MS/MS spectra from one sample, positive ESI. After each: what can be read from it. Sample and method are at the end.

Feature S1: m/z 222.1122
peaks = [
    (84.0443, 8, "C4H6NO+"),
    (86.0949, 12, "C5H12N+"),
    (91.0534, 16, "C7H7+"),
    (105.0671, 12),
    (115.0852, 8),
    (124.0780, 7),
    (130.0459, 14),
    (130.0656, 16, "C9H8N+"),
    (132.0798, 100, "C9H10N+"),
    (166.1246, 6),
    (174.1262, 8),
    (178.0638, 7),
    (178.0903, 40),
    (179.0354, 7),
    (179.0882, 9),
    (184.0371, 6),
    (184.1063, 6),
    (191.1094, 7),
    (193.1353, 8),
    (203.0290, 6),
    (220.0990, 8),
    (222.1099, 9, "C12H16NO3+ precursor")
]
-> Likely formula C12H15NO3 ([M+H]+, ion C12H16NO3+). tR 0.9 min.
Chance of each structure for C12H15NO3 [M+H]+: 2-(4-morpholin-4-ylphenyl)acetic acid, O=C(O)Cc1ccc(N2CCOCC2)cc1: 18%; other: 82%

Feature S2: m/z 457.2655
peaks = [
    (84.0464, 5),
    (86.0586, 5),
    (86.0959, 8, "C5H12N+"),
    (129.0984, 7),
    (132.0770, 4, "C4H10N3O2+"),
    (143.0838, 7),
    (150.0973, 3),
    (171.0792, 14, "C12H11O+"),
    (182.0928, 3),
    (183.1538, 3),
    (185.1684, 6),
    (230.1561, 3),
    (245.1149, 100),
    (246.0684, 3),
    (246.1183, 11),
    (286.1461, 8),
    (290.1128, 3),
    (345.1923, 5),
    (371.1816, 21, "C17H27N2O7+"),
    (371.6842, 7),
    (443.7608, 3),
    (449.2484, 4)
]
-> Likely formula C21H36N4O7 ([M+H]+, ion C21H37N4O7+). tR 2.1 min.

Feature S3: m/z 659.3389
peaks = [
    (120.0806, 9, "C8H10N+"),
    (141.1013, 19, "C7H13N2O+"),
    (169.0963, 17, "C8H13N2O2+"),
    (183.1110, 3),
    (199.1075, 14, "C9H15N2O3+"),
    (217.1323, 10, "C13H17N2O+"),
    (226.1142, 2),
    (227.1031, 17),
    (228.1098, 3),
    (229.1179, 8),
    (245.1274, 6, "C14H17N2O2+"),
    (247.1286, 4),
    (298.1591, 2),
    (316.1656, 7, "C17H22N3O3+"),
    (344.1816, 51, "C15H26N3O6+"),
    (345.1841, 10),
    (491.2520, 10),
    (492.2512, 3),
    (545.2766, 2),
    (589.3033, 3),
    (641.3178, 2),
    (659.3383, 100, "C32H47N6O9+ precursor")
]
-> Likely formula C32H46N6O9 ([M+H]+, ion C32H47N6O9+). Likely class: Carboxylic acids and derivatives. tR 2.6 min.
Chance of each structure for C32H46N6O9 [M+H]+: CC(N)C(=O)N1CCCC1C(=O)NC(Cc1ccccc1)C(=O)N1CCCC1C(=O)NC(CCC(=O)O)C(=O)NC(C(=O)O)C(C)C (in silico): 23%; other: 77%

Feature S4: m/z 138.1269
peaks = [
    (79.0539, 7, "C6H7+"),
    (82.0649, 41, "C5H8N+"),
    (93.0698, 25, "C7H9+"),
    (96.0798, 15, "C6H10N+"),
    (110.0960, 35, "C7H12N+"),
    (111.0973, 6),
    (121.1048, 20),
    (138.1271, 100, "C9H16N+ precursor")
]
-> Likely formula C9H15N ([M+H]+, ion C9H16N+). tR 3.5 min.

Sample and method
Organism listed for the study: Homo sapiens
Mass spectrometer: maXis
This injection: method: C18 reverse phase, positive ESI, maXis Impact HD; medium: reinforced clostridial medium; strain: Escherichia coli 83972 (Serotype ON:KN); extract: SPE, 100% methanol elution; setting: aerobic; material: culture supernatant
Study: HMP cultures full set
MassIVE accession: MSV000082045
